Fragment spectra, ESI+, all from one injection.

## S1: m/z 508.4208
97.028|100% "C5H5O2+", 153.055|42% "C8H9O3+", 85.101|37% "C6H13+", 115.039|30% "C5H7O3+", 75.044|29% "C3H7O2+", 191.091|25% "C8H15O5+", 171.065|16% "C8H11O4+", 189.075|15%, 87.044|12% "C4H7O2+", 207.087|12% "C8H15O6+", 225.097|11% "C8H17O7+", 93.055|11% "C3H9O3+", 97.101|11% "C7H13+", 145.049|9% "C6H9O4+"
Call: Likely formula C27H54O7 ([M+NH4]+, ion C27H58NO7+). tR 408 s.

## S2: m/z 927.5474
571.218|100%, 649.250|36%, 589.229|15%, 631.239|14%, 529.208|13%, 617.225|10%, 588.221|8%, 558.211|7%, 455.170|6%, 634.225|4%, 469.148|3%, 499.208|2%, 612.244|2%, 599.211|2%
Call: Unassigned. tR 491 s.

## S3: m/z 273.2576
149.132|100% "C11H17+", 107.085|17% "C8H11+", 95.085|16% "C7H11+", 121.101|15% "C9H13+", 81.070|10% "C6H9+", 93.070|10% "C7H9+", 135.117|9% "C10H15+", 273.257|9% "precursor", 137.133|7% "C10H17+", 123.117|6% "C9H15+", 163.148|5% "C12H19+", 109.101|4%, 177.164|3%, 189.163|2%
Call: Composition C20H33+; not identified further. tR 482 s.

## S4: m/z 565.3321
565.332|100% "precursor", 389.300|22%, 120.987|21%, 547.322|10% "C28H52O6PS+ (H2O lost)", 104.992|6%, 160.982|6%, 144.987|5%, 505.310|4% "C26H50O5PS+ (C2H4O2 lost)", 202.992|4% "C7H8O3PS+", 221.004|4%, 133.995|3%, 116.992|3%, 90.977|2%, 118.971|1%
Call: Level 4: C28H53O7PS | [M+H]+. tR 402 s.

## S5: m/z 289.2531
165.127|100% "C11H17O+", 289.253|98% "precursor", 123.117|18% "C9H15+", 90.977|17%, 271.242|10% "C20H31+ (H2O lost)", 109.101|10% "C8H13+", 151.112|10% "C10H15O+", 147.117|7% "C11H15+", 149.132|6% "C11H17+", 81.070|6% "C6H9+", 220.935|6%, 137.133|4% "C10H17+", 161.133|4% "C12H17+", 121.101|4% "C9H13+"
Call: Level 4: C20H33O+. tR 437 s.

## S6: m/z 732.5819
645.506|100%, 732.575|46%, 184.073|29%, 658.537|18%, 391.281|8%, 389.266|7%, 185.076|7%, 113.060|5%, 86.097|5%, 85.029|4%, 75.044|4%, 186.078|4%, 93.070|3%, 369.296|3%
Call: Unknown. tR 461 s.

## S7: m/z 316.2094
130.065|100% "C9H8N+", 200.143|83% "C14H18N+", 198.127|27% "C14H16N+", 144.081|25% "C10H10N+", 316.208|17% "precursor", 178.068|16% "C10H12NS+", 248.147|15% "C15H22NS+ (C5H8 lost)", 132.080|14% "C9H10N+", 268.205|12% "C19H26N+ (CH4S lost)", 212.143|8% "C15H18N+", 186.127|6% "C13H16N+", 260.146|6% "C16H22NS+ (C4H8 lost)", 192.085|2%, 134.021|2%
Call: Ion formula probably C20H30NS+. tR 441 s.

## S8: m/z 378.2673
143.016|100% "C6H7O2S+", 115.021|24% "C5H7OS+", 175.042|21% "C7H11O3S+", 329.214|8% "C18H33O3S+ (CH7NO lost)", 89.005|7% "C3H5OS+", 193.053|5% "C7H13O4S+", 161.027|2%, 195.970|2%, 263.958|2%, 361.239|2%, 119.016|1%, 85.101|1%
Call: Composition C19H40NO4S+; not identified further. tR 473 s.

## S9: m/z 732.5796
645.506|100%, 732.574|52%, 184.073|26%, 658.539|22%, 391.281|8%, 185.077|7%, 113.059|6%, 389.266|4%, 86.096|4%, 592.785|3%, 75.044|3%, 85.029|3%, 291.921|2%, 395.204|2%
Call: Unknown. tR 471 s.

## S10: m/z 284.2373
146.096|100% "C10H12N+", 216.175|99% "C15H22N+ (C5H8 lost)", 284.237|22% "precursor", 158.097|9% "C11H12N+", 214.159|6% "C15H20N+ (C5H10 lost)", 228.176|5%, 87.977|4%, 118.065|2%, 159.104|2%, 152.965|2%, 131.073|2%, 215.167|2%, 188.143|2%, 145.089|1%
Call: Composition C20H30N+; not identified further. tR 463 s.

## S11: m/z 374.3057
121.065|100% "C8H9O+", 374.305|31% "precursor", 138.091|26% "C8H12NO+", 93.070|5% "C7H9+", 103.054|2%, 87.977|2%, 81.070|2%, 107.085|2%, 274.229|2%, 83.086|1%, 97.101|1%, 109.102|1%, 98.029|1%
Call: Composition C24H40NO2+; not identified further. tR 381 s.

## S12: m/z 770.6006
89.060|100% "C4H9O2+", 133.086|49% "C6H13O3+", 97.101|22% "C7H13+", 83.086|20% "C6H11+", 177.112|17% "C8H17O4+", 117.091|13% "C6H13O2+", 95.085|10% "C7H11+", 81.070|10% "C6H9+", 111.117|8% "C8H15+", 87.044|7% "C4H7O2+", 457.915|6%, 764.482|5%, 407.356|5%, 283.177|5%
Call: Likely formula C40H80O12 ([M+NH4]+, ion C40H84NO12+). tR 480 s.
Ranked candidates for C40H80O12 [M+NH4]+: CCCCCCCCC=CCCCCCCCCOCCOCCOCCOCCOCCOCCOCCOCCOCCOCCOCCO (in silico): 0.20; none of these: 0.80

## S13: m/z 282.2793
282.279|100% "precursor", 97.101|49% "C7H13+", 83.086|49% "C6H11+", 247.242|42% "C18H31+ (H2O + NH3 lost)", 265.253|32% "C18H33O+ (NH3 lost)", 81.070|31% "C6H9+", 121.101|30% "C9H13+", 95.086|27% "C7H11+", 135.117|26% "C10H15+", 114.091|25% "C6H12NO+", 100.076|24% "C5H10NO+", 149.132|22% "C11H17+", 252.125|21%, 97.065|21%
Call: Tentative: FA 18:1 amide (C18H35NO, [M+H]+). tR 408 s.

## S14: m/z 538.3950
93.055|100% "C3H9O3+", 75.044|52% "C3H7O2+", 85.101|51% "C6H13+", 345.336|39% "C21H45O3+", 451.340|14%, 113.133|6% "C8H17+", 99.117|6% "C7H15+", 144.076|6%, 117.964|5%, 420.156|5%, 154.824|4%, 127.148|4% "C9H19+", 83.051|4%
Call: Likely formula C27H52O9 ([M+NH4]+, ion C27H56NO9+). Likely class: Organooxygen compounds. tR 378 s.
Ranked candidates for C27H52O9 [M+NH4]+: CCCCCCCCCCCCCCCCCCOCC(O)COC1OC(C(=O)O)C(O)C(O)C1O (in silico): 0.14; CCCCCCCCCCCCCCCCCCOCC(CO)OC1OC(C(=O)O)C(O)C(O)C1O (in silico): 0.03; none of these: 0.83

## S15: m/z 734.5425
540.498|100% "C33H66NO4+", 522.487|87% "C33H64NO3+", 284.294|86% "C18H38NO+", 558.510|46% "C33H68NO5+", 266.284|45% "C18H36N+", 95.085|27% "C7H11+", 647.515|22%, 81.070|21% "C6H9+", 109.101|21% "C8H13+", 97.101|18% "C7H13+", 716.528|16% "C39H74NO10+ (H2O lost)", 504.478|16% "C33H62NO2+", 302.305|13% "C18H40NO2+", 256.227|13% "C15H30NO2+"
Call: Likely formula C39H75NO11 ([M+H]+, ion C39H76NO11+). tR 482 s.

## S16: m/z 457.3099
133.065|100% "C9H9O+", 203.143|36% "C14H19O+", 119.085|32% "C9H11+", 157.101|28% "C12H13+", 145.101|25% "C11H13+", 105.070|22% "C8H9+", 93.070|21% "C7H9+", 133.101|17% "C10H13+", 161.096|15% "C11H13O+", 147.117|14% "C11H15+", 107.086|13% "C8H11+", 159.117|13% "C12H15+", 171.117|13% "C13H15+", 81.070|13% "C6H9+"
Call: Likely formula C32H40O2 ([M+H]+, ion C32H41O2+). Likely class: Prenol lipids. tR 490 s.
Ranked candidates for C32H40O2 [M+H]+: CC(C=CC=C(C)C=CC=O)=CC=CC=C(C)C=CC=C(C)C=CC1=C(C)C(=O)CCC1(C)C (in silico): 0.21; none of these: 0.79

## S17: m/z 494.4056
97.028|100% "C5H5O2+", 153.054|49% "C8H9O3+", 115.039|44% "C5H7O3+", 85.101|39% "C6H13+", 75.044|35% "C3H7O2+", 191.091|30% "C8H15O5+", 87.044|24% "C4H7O2+", 171.065|21% "C8H11O4+", 97.101|18% "C7H13+", 477.378|18% "C26H53O7+ (NH3 lost)", 225.097|17% "C8H17O7+", 189.076|15% "C8H13O5+", 145.050|10% "C6H9O4+", 103.039|10% "C4H7O3+"
Call: Likely formula C26H52O7 ([M+NH4]+, ion C26H56NO7+). tR 378 s.
Ranked candidates for C26H52O7 [M+NH4]+: CCCCCCCCCCCCCCCCCCOCC(O)COC1C(O)C(O)C(O)C1O (in silico): 0.11; CC(C)CCCCCCCCCCCCCCCOCC(O)COC1C(O)C(O)C(O)C1O (in silico): 0.03; none of these: 0.86

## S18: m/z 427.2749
130.065|100% "C9H8N+", 198.128|49% "C14H16N+", 266.191|13% "C19H24N+", 280.207|7% "C20H26N+", 212.143|6% "C15H18N+", 427.273|5% "precursor", 156.081|4% "C11H10N+", 222.128|4%, 83.049|3%, 210.128|2%, 144.081|2%, 341.202|2%, 353.202|2%, 196.112|2%
Call: Likely formula C29H34N2O ([M+H]+, ion C29H35N2O+). tR 439 s.

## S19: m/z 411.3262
191.106|100% "C12H15O2+", 173.096|65% "C12H13O+", 393.314|29% "C28H41O+ (H2O lost)", 411.325|28% "precursor", 175.112|24% "C12H15O+", 215.143|10% "C15H19O+", 83.085|7% "C6H11+", 81.070|7% "C6H9+", 213.127|6% "C15H17O+", 95.086|5% "C7H11+", 231.137|5% "C15H19O2+", 107.085|4% "C8H11+", 227.142|4% "C16H19O+", 267.175|4% "C19H23O+"
Call: Composition C28H43O2+; not identified further. tR 458 s.

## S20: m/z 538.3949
93.055|100% "C3H9O3+", 75.044|66% "C3H7O2+", 345.336|24% "C21H45O3+", 85.101|21% "C6H13+", 101.023|3%, 327.327|3%, 103.039|3%, 99.117|2%, 141.018|2%, 97.101|2%, 85.029|2%, 83.086|2%, 113.132|1%, 141.164|1%
Call: Likely formula C27H52O9 ([M+NH4]+, ion C27H56NO9+). Likely class: Organooxygen compounds. tR 405 s.
Ranked candidates for C27H52O9 [M+NH4]+: CCCCCCCCCCCCCCCCCCOCC(O)COC1OC(C(=O)O)C(O)C(O)C1O (in silico): 0.14; CCCCCCCCCCCCCCCCCCOCC(CO)OC1OC(C(=O)O)C(O)C(O)C1O (in silico): 0.03; none of these: 0.83

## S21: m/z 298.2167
230.154|100% "C15H20NO+ (C5H8 lost)", 162.091|81% "C10H12NO+", 174.091|65% "C11H12NO+", 298.217|62% "precursor", 144.081|60% "C10H10N+", 242.154|24% "C16H20NO+ (C4H8 lost)", 212.144|17% "C15H18N+ (C5H10O lost)", 198.127|17% "C14H16N+", 229.146|10%, 257.267|9%, 160.076|9% "C10H10NO+", 132.081|9% "C9H10N+", 228.138|7% "C15H18NO+ (C5H10 lost)", 130.065|5% "C9H8N+"
Call: Likely formula C20H27NO ([M+H]+, ion C20H28NO+). tR 396 s.

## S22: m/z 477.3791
97.028|100% "C5H5O2+", 153.055|33% "C8H9O3+", 85.101|30% "C6H13+", 115.039|25% "C5H7O3+", 75.044|21% "C3H7O2+", 171.065|17% "C8H11O4+", 87.044|15% "C4H7O2+", 97.101|15% "C7H13+", 191.092|11% "C8H15O5+", 145.049|9% "C6H9O4+", 99.044|7% "C5H7O2+", 189.075|7% "C8H13O5+", 342.729|7%, 207.088|7%
Call: Likely formula C26H52O7 ([M+H]+, ion C26H53O7+). tR 378 s.
Ranked candidates for C26H52O7 [M+H]+: CCCCCCCCCCCCCCCCCCOCC(O)COC1C(O)C(O)C(O)C1O (in silico): 0.13; CCCCCCCCCCCCCCCCCCOCC(CO)OC1OCC(O)C(O)C1O: 0.04; 2-(2-hydroxy-3-octadecoxypropoxy)oxane-3,4,5-triol, CCCCCCCCCCCCCCCCCCOCC(O)COC1OCC(O)C(O)C1O: 0.03; CC(C)CCCCCCCCCCCCCCCOCC(O)COC1C(O)C(O)C(O)C1O (in silico): 0.03; none of these: 0.77

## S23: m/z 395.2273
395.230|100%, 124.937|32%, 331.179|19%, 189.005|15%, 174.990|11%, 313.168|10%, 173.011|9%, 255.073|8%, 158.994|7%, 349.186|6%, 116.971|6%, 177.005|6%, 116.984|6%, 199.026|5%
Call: Unassigned. tR 454 s.

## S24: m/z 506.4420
89.060|100%, 133.086|62%, 239.149|24% "C10H23O6+", 83.086|21% "C6H11+", 97.101|20% "C7H13+", 111.117|16% "C8H15+", 489.411|13%, 95.086|12% "C7H11+", 81.070|10% "C6H9+", 177.112|10%, 109.101|9% "C8H13+", 85.101|6% "C6H13+"
Call: Likely formula C28H56O6 ([M+NH4]+, ion C28H60NO6+). Likely class: Organooxygen compounds. tR 499 s.
Ranked candidates for C28H56O6 [M+NH4]+: CCCCCCCCC=CCCCCCCCCOCCOCCOCCOCCOCCO: 0.49; none of these: 0.51

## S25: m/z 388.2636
198.128|100% "C14H16N+", 302.190|55% "C22H24N+ (C5H10O lost)", 117.070|51% "C9H9+", 130.065|37% "C9H8N+", 370.253|29% "C27H32N+ (H2O lost)", 266.190|25% "C19H24N+", 388.262|21% "precursor", 246.129|14% "C18H16N+", 320.199|14%, 264.138|10% "C18H18NO+", 234.127|9% "C17H16N+", 211.135|9%, 252.138|8% "C17H18NO+", 168.081|8% "C12H10N+"
Call: Likely formula C27H33NO ([M+H]+, ion C27H34NO+). Likely class: Indoles and derivatives. tR 487 s.

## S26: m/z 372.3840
354.373|100% "C23H48NO+ (H2O lost)", 372.383|35% "precursor", 324.363|22% "C22H46N+ (CH4O2 lost)", 336.363|13% "C23H46N+ (2 H2O lost)", 81.070|10% "C6H9+", 95.086|10% "C7H11+", 97.101|8% "C7H13+", 83.086|7% "C6H11+", 109.101|7% "C8H13+", 331.225|3%, 88.086|3%, 94.041|3%, 81.976|2%
Call: Likely formula C23H49NO2 ([M+H]+, ion C23H50NO2+). tR 387 s.

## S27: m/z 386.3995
368.388|100% "C24H50NO+ (H2O lost)", 386.400|33% "precursor", 338.377|19% "C23H48N+ (CH4O2 lost)", 95.086|17% "C7H11+", 81.070|12% "C6H9+", 350.376|8%, 109.101|8% "C8H13+", 83.086|7% "C6H11+", 97.101|5% "C7H13+", 324.359|4%, 173.974|4%, 202.954|3%, 162.934|3%, 142.184|3%
Call: Likely formula C24H51NO2 ([M+H]+, ion C24H52NO2+). tR 432 s.

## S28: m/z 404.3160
404.316|100% "precursor", 95.086|64% "C7H11+", 163.148|54% "C12H19+", 358.311|48% "C24H40NO+ (CH2O2 lost)", 109.101|46% "C8H13+", 107.086|41% "C8H11+", 362.305|40% "C23H40NO2+ (C2H2O lost)", 149.133|34% "C11H17+", 135.117|31% "C10H15+", 81.070|31% "C6H9+", 191.179|28% "C14H23+", 123.117|27% "C9H15+", 121.101|24% "C9H13+", 316.300|22% "C22H38N+ (C3H4O3 lost)"
Call: Likely formula C25H41NO3 ([M+H]+, ion C25H42NO3+). tR 389 s.

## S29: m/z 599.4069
147.117|100% "C11H15+", 119.086|63% "C9H11+", 107.085|40% "C8H11+", 109.101|36% "C8H13+", 173.132|36% "C13H17+", 133.101|33% "C10H13+", 157.101|31% "C12H13+", 145.101|29% "C11H13+", 105.070|26% "C8H9+", 121.101|25% "C9H13+", 159.117|22% "C12H15+", 93.070|19% "C7H9+", 95.085|18% "C7H11+", 171.117|17% "C13H15+"
Call: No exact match. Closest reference: Astaxanthin, CC(C=CC=C(C)C=CC1C(C)C(=O)C(=O)CC1(C)C)=CC=CC=C(C)C=CC=C(C)C=CC1C(C)C(=O)C(=O)CC1(C)C ([M+H]+ 597.3938), shifted by +2.0157 (+H2). Likely C40H54O4, observed as [M+H]+. Reads as two more hydrogens (a reduced form). tR 455 s.

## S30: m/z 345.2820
81.070|100% "C6H9+", 95.085|97% "C7H11+", 109.101|59% "C8H13+", 345.282|50% "precursor", 83.086|37% "C6H11+", 97.101|36% "C7H13+", 123.117|26% "C9H15+", 111.117|15% "C8H15+", 137.132|9% "C10H17+", 327.271|6% "C20H39OS+ (H2O lost)", 105.037|5% "C4H9OS+", 79.054|5% "C6H7+", 85.101|4% "C6H13+", 107.016|4%
Call: C20H41O2S+ fits the precursor and fragments; [M+H]+ of C20H40O2S. Structure not assigned. tR 412 s.

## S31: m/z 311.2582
279.232|100% "C18H31O2+ (CH4O lost)", 95.085|88% "C7H11+", 81.070|72% "C6H9+", 109.101|70% "C8H13+", 123.117|28% "C9H15+", 125.096|26% "C8H13O+", 135.117|25% "C10H15+", 261.221|21% "C18H29O+ (CH6O2 lost)", 121.101|20% "C9H13+", 97.101|20% "C7H13+", 93.070|19% "C7H9+", 107.085|18% "C8H11+", 79.054|18% "C6H7+", 83.086|15% "C6H11+"
Call: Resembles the [M+H]+ spectrum of FA 18:2;O (m/z 297.2424); the precursor differs by +CH2. So [M+H]+ of C19H34O3. Most simply one more CH2 (methylated form or homolog), position undetermined. The link is tentative. tR 410 s.

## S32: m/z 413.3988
95.086|100% "C7H11+", 97.101|71% "C7H13+", 81.070|62% "C6H9+", 109.101|62% "C8H13+", 83.086|56% "C6H11+", 123.117|38% "C9H15+", 111.116|28% "C8H15+", 137.132|20% "C10H17+", 359.366|19% "C26H47+ (3 H2O lost)", 135.117|14% "C10H15+", 151.148|11% "C11H19+", 121.101|10% "C9H13+", 377.375|9%, 93.069|9% "C7H9+"
Call: Likely formula C26H52O3 ([M+H]+, ion C26H53O3+). tR 380 s.

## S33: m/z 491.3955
97.028|100% "C5H5O2+", 85.101|35% "C6H13+", 115.039|34% "C5H7O3+", 153.055|34% "C8H9O3+", 75.044|26% "C3H7O2+", 87.044|16% "C4H7O2+", 171.065|15% "C8H11O4+", 191.091|15% "C8H15O5+", 189.076|11% "C8H13O5+", 83.086|8% "C6H11+", 93.055|8% "C3H9O3+", 99.044|7% "C5H7O2+", 81.034|6% "C5H5O+", 89.023|6% "C3H5O3+"
Call: Composition C27H55O7+; not identified further. tR 409 s.

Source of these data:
Source given for the study: intertidal stromatolite eubacteria ensemble
Instrument: Q Exactive
Preparation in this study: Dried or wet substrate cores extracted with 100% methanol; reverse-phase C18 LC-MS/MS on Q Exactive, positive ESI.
This injection: core depth: bottom; extract: methanol (100%); material: stromatolite substrate core; time: day 2; method: C18 reverse phase, positive ESI, Q Exactive; setting: Lower of pool
Study: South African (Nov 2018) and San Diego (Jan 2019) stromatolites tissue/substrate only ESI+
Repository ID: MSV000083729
